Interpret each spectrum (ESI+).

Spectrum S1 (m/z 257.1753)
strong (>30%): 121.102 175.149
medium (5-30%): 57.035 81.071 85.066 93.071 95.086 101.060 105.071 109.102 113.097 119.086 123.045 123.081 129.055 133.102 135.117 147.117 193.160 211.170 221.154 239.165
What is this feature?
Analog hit: Dodecanedioic acid | O=C(O)CCCCCCCCCCC(=O)O | [M+H]+ | delta +26.0157 | +C2H2. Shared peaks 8, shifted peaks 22. Likely C14H24O4, observed as [M+H]+. Treat the relationship as a lead only. It comes off at 1019 s.
Peaks: 57.035 C3H5O+ | 81.071 C6H9+ | 85.066 C5H9O+ | 93.071 C7H9+ | 95.086 C7H11+ | 101.060 C5H9O2+ | 105.071 C8H9+ | 109.102 C8H13+ | 119.086 C9H11+ | 121.102 C9H13+ | 123.081 C8H11O+ | 133.102 C10H13+ | 135.117 C10H15+ | 147.117 C11H15+ | 175.149 C13H19+ loss of CH6O4 | 193.160 C13H21O+ loss of CH2O2 + H2O | 211.170 C13H23O2+ loss of CH2O2 | 221.154 C14H21O2+ loss of 2 H2O | 239.165 C14H23O3+ loss of H2O

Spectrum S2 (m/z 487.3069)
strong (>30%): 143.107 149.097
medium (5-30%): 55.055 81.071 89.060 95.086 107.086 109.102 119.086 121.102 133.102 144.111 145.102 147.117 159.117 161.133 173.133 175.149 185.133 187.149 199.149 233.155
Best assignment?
Tentative composition C29H43O6+. It comes off at 1020 s.
Peaks: 55.055 C4H7+ | 81.071 C6H9+ | 95.086 C7H11+ | 107.086 C8H11+ | 109.102 C8H13+ | 119.086 C9H11+ | 121.102 C9H13+ | 133.102 C10H13+ | 143.107 C8H15O2+ | 145.102 C11H13+ | 147.117 C11H15+ | 149.097 C10H13O+ | 159.117 C12H15+ | 161.133 C12H17+ | 173.133 C13H17+ | 175.149 C13H19+ | 185.133 C14H17+ | 187.149 C14H19+ | 199.149 C15H19+ | 233.155 C15H21O2+

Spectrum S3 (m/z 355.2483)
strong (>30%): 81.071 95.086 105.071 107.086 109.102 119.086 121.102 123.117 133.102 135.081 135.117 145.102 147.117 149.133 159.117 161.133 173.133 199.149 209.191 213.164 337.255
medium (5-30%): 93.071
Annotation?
The ion is C20H35O5+. This ion alone may not settle the call. It comes off at 1021 s.
Peaks: 81.071 C6H9+ | 93.071 C7H9+ | 95.086 C7H11+ | 105.071 C8H9+ | 107.086 C8H11+ | 109.102 C8H13+ | 119.086 C9H11+ | 121.102 C9H13+ | 123.117 C9H15+ | 133.102 C10H13+ | 135.081 C9H11O+ | 135.117 C10H15+ | 145.102 C11H13+ | 147.117 C11H15+ | 149.133 C11H17+ | 159.117 C12H15+ | 161.133 C12H17+ | 173.133 C13H17+ | 209.191 C14H25O+

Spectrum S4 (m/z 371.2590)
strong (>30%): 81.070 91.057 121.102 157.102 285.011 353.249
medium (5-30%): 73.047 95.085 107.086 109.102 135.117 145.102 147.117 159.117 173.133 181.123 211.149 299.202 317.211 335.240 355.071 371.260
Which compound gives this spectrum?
The ion is C24H35O3+. Likely class: Steroids and steroid derivatives. It comes off at 1016 s.
Peaks: 81.070 C6H9+ | 95.085 C7H11+ | 107.086 C8H11+ | 109.102 C8H13+ | 121.102 C9H13+ | 135.117 C10H15+ | 145.102 C11H13+ | 147.117 C11H15+ | 157.102 C12H13+ | 159.117 C12H15+ | 173.133 C13H17+ | 181.123 C11H17O2+ | 211.149 C16H19+ | 299.202 C20H27O2+ loss of C4H8O | 335.240 C24H31O+ loss of 2 H2O | 353.249 C24H33O2+ loss of H2O | 371.260 precursor

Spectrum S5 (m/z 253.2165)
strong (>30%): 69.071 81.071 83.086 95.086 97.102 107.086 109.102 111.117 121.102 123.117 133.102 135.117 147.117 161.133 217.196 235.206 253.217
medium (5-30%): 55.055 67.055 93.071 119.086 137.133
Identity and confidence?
The ion is C16H29O2+. Likely class: Fatty Acyls. It comes off at 1022 s.
Peaks: 55.055 C4H7+ | 67.055 C5H7+ | 69.071 C5H9+ | 81.071 C6H9+ | 83.086 C6H11+ | 93.071 C7H9+ | 95.086 C7H11+ | 97.102 C7H13+ | 107.086 C8H11+ | 109.102 C8H13+ | 111.117 C8H15+ | 119.086 C9H11+ | 121.102 C9H13+ | 123.117 C9H15+ | 133.102 C10H13+ | 135.117 C10H15+ | 137.133 C10H17+ | 217.196 C16H25+ loss of 2 H2O | 235.206 C16H27O+ loss of H2O | 253.217 precursor

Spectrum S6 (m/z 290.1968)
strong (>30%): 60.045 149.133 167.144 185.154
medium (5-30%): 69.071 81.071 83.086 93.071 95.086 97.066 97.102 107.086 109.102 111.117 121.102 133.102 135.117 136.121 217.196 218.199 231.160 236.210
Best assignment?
The ion is C14H28NO5+. It comes off at 1019 s.
Peaks: 69.071 C5H9+ | 81.071 C6H9+ | 83.086 C6H11+ | 93.071 C7H9+ | 95.086 C7H11+ | 97.066 C6H9O+ | 97.102 C7H13+ | 107.086 C8H11+ | 109.102 C8H13+ | 111.117 C8H15+ | 121.102 C9H13+ | 133.102 C10H13+ | 135.117 C10H15+ | 149.133 C11H17+ | 167.144 C11H19O+ | 185.154 C11H21O2+ | 231.160 C12H23O4+ loss of C2H5NO

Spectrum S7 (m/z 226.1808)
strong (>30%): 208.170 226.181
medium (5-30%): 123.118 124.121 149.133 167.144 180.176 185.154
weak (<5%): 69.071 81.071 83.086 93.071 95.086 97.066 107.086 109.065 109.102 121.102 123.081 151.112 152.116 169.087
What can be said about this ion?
The ion is C13H24NO2+. It comes off at 1019 s.
Peaks: 69.071 C5H9+ | 81.071 C6H9+ | 83.086 C6H11+ | 93.071 C7H9+ | 95.086 C7H11+ | 97.066 C6H9O+ | 107.086 C8H11+ | 109.065 C7H9O+ | 109.102 C8H13+ | 121.102 C9H13+ | 123.081 C8H11O+ | 123.118 C9H15+ | 149.133 C11H17+ loss of C2H7NO2 | 151.112 C10H15O+ loss of C3H9NO | 167.144 C11H19O+ loss of C2H5NO | 180.176 C12H22N+ loss of CH2O2 | 185.154 C11H21O2+ loss of C2H3N | 208.170 C13H22NO+ loss of H2O | 226.181 precursor

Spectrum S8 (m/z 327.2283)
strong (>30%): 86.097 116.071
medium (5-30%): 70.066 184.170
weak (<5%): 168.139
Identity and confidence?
The ion is C17H31N2O4+. Likely class: Carboxylic acids and derivatives. It comes off at 1022 s.
Peaks: 70.066 C4H8N+ | 86.097 C5H12N+ | 116.071 C5H10NO2+ | 168.139 C10H18NO+ | 184.170 C11H22NO+

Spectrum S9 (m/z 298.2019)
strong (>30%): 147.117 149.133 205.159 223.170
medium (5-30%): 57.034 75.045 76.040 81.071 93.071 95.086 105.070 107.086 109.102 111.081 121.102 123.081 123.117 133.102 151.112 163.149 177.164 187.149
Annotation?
The ion is C16H28NO4+. It comes off at 1018 s.
Peaks: 57.034 C3H5O+ | 75.045 C3H7O2+ | 76.040 C2H6NO2+ | 81.071 C6H9+ | 93.071 C7H9+ | 95.086 C7H11+ | 105.070 C8H9+ | 107.086 C8H11+ | 109.102 C8H13+ | 111.081 C7H11O+ | 121.102 C9H13+ | 123.081 C8H11O+ | 123.117 C9H15+ | 133.102 C10H13+ | 147.117 C11H15+ | 149.133 C11H17+ | 151.112 C10H15O+ | 163.149 C12H19+ | 177.164 C13H21+ | 187.149 C14H19+ | 205.159 C14H21O+ loss of C2H7NO3 | 223.170 C14H23O2+ loss of C2H5NO2

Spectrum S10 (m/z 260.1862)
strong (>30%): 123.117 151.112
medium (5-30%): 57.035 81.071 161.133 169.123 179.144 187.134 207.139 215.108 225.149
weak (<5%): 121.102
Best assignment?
The ion is C13H26NO4+. It comes off at 1022 s.
Peaks: 57.035 C3H5O+ | 81.071 C6H9+ | 121.102 C9H13+ | 123.117 C9H15+ | 151.112 C10H15O+ | 161.133 C12H17+ loss of CH9NO4 | 169.123 C10H17O2+ loss of C3H9NO2 | 179.144 C12H19O+ loss of CH7NO3 | 187.134 C10H19O3+ loss of C3H7NO | 207.139 C13H19O2+ loss of 2 H2O + NH3 | 225.149 C13H21O3+ loss of H2O + NH3

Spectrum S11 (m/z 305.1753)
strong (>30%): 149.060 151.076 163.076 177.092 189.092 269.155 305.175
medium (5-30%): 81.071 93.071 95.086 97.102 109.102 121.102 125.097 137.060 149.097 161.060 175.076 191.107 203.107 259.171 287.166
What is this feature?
The ion is C18H25O4+. It comes off at 1017 s.
Peaks: 81.071 C6H9+ | 93.071 C7H9+ | 95.086 C7H11+ | 97.102 C7H13+ | 109.102 C8H13+ | 121.102 C9H13+ | 125.097 C8H13O+ | 137.060 C8H9O2+ | 149.060 C9H9O2+ | 149.097 C10H13O+ | 151.076 C9H11O2+ | 161.060 C10H9O2+ | 163.076 C10H11O2+ | 175.076 C11H11O2+ | 177.092 C11H13O2+ | 189.092 C12H13O2+ | 191.107 C12H15O2+ | 203.107 C13H15O2+ | 259.171 C17H23O2+ loss of CH2O2 | 269.155 C18H21O2+ loss of 2 H2O | 287.166 C18H23O3+ loss of H2O | 305.175 precursor

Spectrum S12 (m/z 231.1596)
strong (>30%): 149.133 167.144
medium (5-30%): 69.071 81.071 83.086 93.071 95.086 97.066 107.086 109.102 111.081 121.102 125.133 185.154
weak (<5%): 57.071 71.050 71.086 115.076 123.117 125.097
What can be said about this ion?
The ion is C12H23O4+. Likely class: Fatty Acyls. It comes off at 1016 s.
Peaks: 57.071 C4H9+ | 69.071 C5H9+ | 71.050 C4H7O+ | 71.086 C5H11+ | 81.071 C6H9+ | 83.086 C6H11+ | 93.071 C7H9+ | 95.086 C7H11+ | 97.066 C6H9O+ | 107.086 C8H11+ | 109.102 C8H13+ | 111.081 C7H11O+ | 115.076 C6H11O2+ | 121.102 C9H13+ | 123.117 C9H15+ | 125.097 C8H13O+ | 125.133 C9H17+ | 149.133 C11H17+ loss of CH6O4 | 167.144 C11H19O+ loss of CH2O2 + H2O | 185.154 C11H21O2+ loss of CH2O2

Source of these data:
Source given for the study: C57BL/6
Mass spectrometer: Q-Exactive
Study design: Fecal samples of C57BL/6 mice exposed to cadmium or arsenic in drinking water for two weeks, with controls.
Sample metadata: method: nanoLC Q-Exactive positive DDA
Study: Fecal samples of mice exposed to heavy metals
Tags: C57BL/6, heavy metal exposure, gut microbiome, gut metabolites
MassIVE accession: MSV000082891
